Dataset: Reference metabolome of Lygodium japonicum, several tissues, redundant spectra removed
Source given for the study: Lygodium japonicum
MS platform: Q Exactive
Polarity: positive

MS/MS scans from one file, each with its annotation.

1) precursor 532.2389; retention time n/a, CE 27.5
m/z 69.034/64 C4H5O+|81.034/38 C5H5O+|85.029/90 C4H5O2+|87.008/32 C3H3O3+|97.029/61 C5H5O2+|105.019/34 C3H5O4+|127.039/61 C6H7O3+|143.086/38 C11H11+|213.127/82 C15H17O+|231.138/100 C15H19O2+.
Assignment: Ion C24H38NO12+, likely [M+NH4]+ of C24H34O12; structure open.

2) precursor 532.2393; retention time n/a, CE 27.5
m/z 69.034/37 C4H5O+|85.029/20 C4H5O2+|97.029/13 C5H5O2+|119.086/19 C9H11+|127.039/13 C6H7O3+|175.075/38 C11H11O2+|195.117/28 C15H15+|213.128/80 C15H17O+|231.138/100 C15H19O2+|249.149/14 C15H21O3+.
Assignment: Ion C24H38NO12+, likely [M+NH4]+ of C24H34O12; structure open.

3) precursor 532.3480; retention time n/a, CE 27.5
m/z 57.071/96 C4H9+|69.034/64 C4H5O+|71.086/72 C5H11+|81.034/89 C5H5O+|95.086/68 C7H11+|97.029/92 C5H5O2+|127.039/86 C6H7O3+|239.237/100 C16H31O+|383.279/81 C22H39O5+ (loss of C5H11NO4)|401.290/77 C22H41O6+ (loss of C5H9NO3).
Assignment: Ion C27H50NO9+, likely [M+NH4]+ of C27H46O9; structure open.

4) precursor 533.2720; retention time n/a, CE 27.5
m/z 67.055/2 C5H7+|79.055/2 C6H7+|81.070/2 C6H9+|91.055/2 C7H7+|93.070/2 C7H9+|249.110/3 C12H18NaO4+|251.126/7 C12H20NaO4+|305.136/4 C15H22NaO5+|307.151/7 C15H24NaO5+|533.272/100 precursor.
Assignment: Ion C27H42NaO9+, likely [M+Na]+ of C27H42O9; structure open.

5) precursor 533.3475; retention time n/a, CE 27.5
m/z 67.055/81 C5H7+|69.071/68 C5H9+|79.055/97 C6H7+|81.071/93 C6H9+|91.055/100 C7H7+|93.070/77 C7H9+|95.086/77 C7H11+|105.070/56 C8H9+|107.086/64 C8H11+|515.336/85 C31H47O6+ (loss of H2O).
Assignment: Best ion formula, uncertain: C31H49O7+.

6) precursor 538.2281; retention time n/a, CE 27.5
m/z 137.060/100 C8H9O2+|161.060/15 C10H9O2+|175.075/25 C11H11O2+|187.075/8|219.080/7 C16H11O+|251.107/12 C17H15O2+|279.101/9|311.128/24 C19H19O4+|323.128/9|341.138/8.
Assignment: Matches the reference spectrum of Dehydrodiconiferyl alcohol 4-O-beta-D-glucopyranoside. Formula C26H32O11, ion [M+NH4]+, structure COc1cc(C2Oc3c(OC)cc(C=CCO)cc3C2CO)ccc1OC1OC(CO)C(O)C(O)C1O. A positional isomer or stereoisomer could give the same spectrum. (2-arylbenzofuran flavonoids)

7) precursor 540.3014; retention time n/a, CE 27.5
m/z 69.071/59 C5H9+|81.034/29 C5H5O+|85.029/17 C4H5O2+|87.081/57 C5H11O+|97.029/14 C5H5O2+|109.029/100 C6H5O2+|127.039/38 C6H7O3+|145.050/16 C6H9O4+|173.154/28 C10H21O2+|229.143/26 C12H21O4+.
Assignment: Ion C24H46NO12+, likely [M+NH4]+ of C24H42O12; structure open.
Possible structures for C24H42O12 [M+NH4]+ (probability): CCC(C)C(O)C(=O)OC(C(=O)OC(C(=O)OCC(O)C(O)C(=O)C(O)CO)C(C)CC)C(C)CC (in silico), p=0.13; none of these, p=0.87

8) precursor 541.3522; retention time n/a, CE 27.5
m/z 55.055/20 C4H7+|67.055/23 C5H7+|79.055/21 C6H7+|81.071/21 C6H9+|91.055/16 C7H7+|93.070/16 C7H9+|105.070/14 C8H9+|131.086/12 C10H11+|143.086/13 C11H11+|541.353/100 precursor.
Assignment: The ion is C33H49O6+.

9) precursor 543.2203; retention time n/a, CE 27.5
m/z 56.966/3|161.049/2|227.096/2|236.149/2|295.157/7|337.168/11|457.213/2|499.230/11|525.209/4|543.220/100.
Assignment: Unassigned.

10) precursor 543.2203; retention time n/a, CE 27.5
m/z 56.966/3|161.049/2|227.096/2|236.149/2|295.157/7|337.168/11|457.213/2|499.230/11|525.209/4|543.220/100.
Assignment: Unassigned.

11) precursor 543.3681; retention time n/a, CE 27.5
m/z 55.055/22 C4H7+|67.055/34 C5H7+|79.055/30 C6H7+|81.071/33 C6H9+|91.055/24 C7H7+|93.071/24 C7H9+|105.070/23 C8H9+|131.086/21 C10H11+|525.358/19 C33H49O5+ (loss of H2O)|543.370/100 precursor.
Assignment: The ion is C33H51O6+.

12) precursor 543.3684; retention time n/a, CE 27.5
m/z 55.055/26 C4H7+|67.055/41 C5H7+|79.055/35 C6H7+|81.071/36 C6H9+|91.055/31 C7H7+|93.070/36 C7H9+|95.086/23 C7H11+|105.070/23 C8H9+|107.086/20 C8H11+|543.368/100 precursor.
Assignment: The ion is C33H51O6+.

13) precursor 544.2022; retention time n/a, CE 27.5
m/z 121.065/18 C8H9O+|137.060/100 C8H9O2+|147.044/23 C9H7O2+|161.060/32 C10H9O2+|162.068/45 C10H10O2+•|193.050/18 C10H9O4+|297.076/27 C17H13O5+|299.091/24 C17H15O5+|317.102/20 C17H17O6+|329.101/32.
Assignment: Ion C24H34NO13+, likely [M+NH4]+ of C24H30O13; structure open. Class: Lignan glycosides.

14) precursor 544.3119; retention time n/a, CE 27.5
m/z 67.055/63 C5H7+|79.055/63 C6H7+|81.034/89 C5H5O+|91.055/79 C7H7+|193.122/67 C12H17O2+|211.133/91 C12H19O3+|236.149/84 C10H22NO5+|285.170/67 C15H25O5+|299.149/100 C15H23O6+|509.275/63 C27H41O9+ (loss of H2O + NH3).
Assignment: The ion is C27H46NO10+.

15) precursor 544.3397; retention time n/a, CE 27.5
m/z 60.082/7 C3H10N+|71.074/4|86.097/33 C5H12N+|98.985/3|104.107/4|125.000/24 C2H6O4P+|184.073/100 C5H15NO4P+.
Assignment: [M+H]+ of LPC 20:4, C28H50NO7P (rule-based lipid annotation).

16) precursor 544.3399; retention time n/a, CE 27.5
m/z 60.082/18 C3H10N+|67.055/5 C5H7+|71.074/8|86.097/54 C5H12N+|91.055/7 C7H7+|104.107/97 C5H14NO+|125.000/29 C2H6O4P+|184.073/100 C5H15NO4P+|526.329/7 C28H49NO6P+ (loss of H2O)|544.338/20 precursor.
Assignment: Fragments are those of a lysophosphatidylcholine. Mass fits LPC 20:4, C28H50NO7P, as [M+H]+.

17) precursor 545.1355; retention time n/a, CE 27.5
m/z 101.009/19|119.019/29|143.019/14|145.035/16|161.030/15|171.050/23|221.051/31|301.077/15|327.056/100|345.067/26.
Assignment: Not annotated.

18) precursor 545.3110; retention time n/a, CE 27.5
m/z 67.055/67 C5H7+|69.071/63 C5H9+|79.055/100 C6H7+|81.071/70 C6H9+|91.055/92 C7H7+|93.070/78 C7H9+|105.070/48 C8H9+|119.086/49 C9H11+|121.101/55 C9H13+|545.313/81 precursor.
Assignment: Level 4: C31H44O8 | [M+H]+.

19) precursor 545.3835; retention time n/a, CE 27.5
m/z 67.055/87 C5H7+|79.055/79 C6H7+|81.034/53 C5H5O+|81.071/82 C6H9+|91.055/63 C7H7+|93.070/81 C7H9+|95.086/50 C7H11+|193.122/55 C12H17O2+|211.133/51 C12H19O3+|545.383/100 precursor.
Assignment: The ion is C33H53O6+.

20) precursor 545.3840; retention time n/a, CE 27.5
m/z 55.055/40 C4H7+|67.055/82 C5H7+|79.055/60 C6H7+|81.071/81 C6H9+|91.055/47 C7H7+|93.070/52 C7H9+|95.086/58 C7H11+|105.070/42 C8H9+|527.373/50 C33H51O5+ (loss of H2O)|545.384/100 precursor.
Assignment: The ion is C33H53O6+.
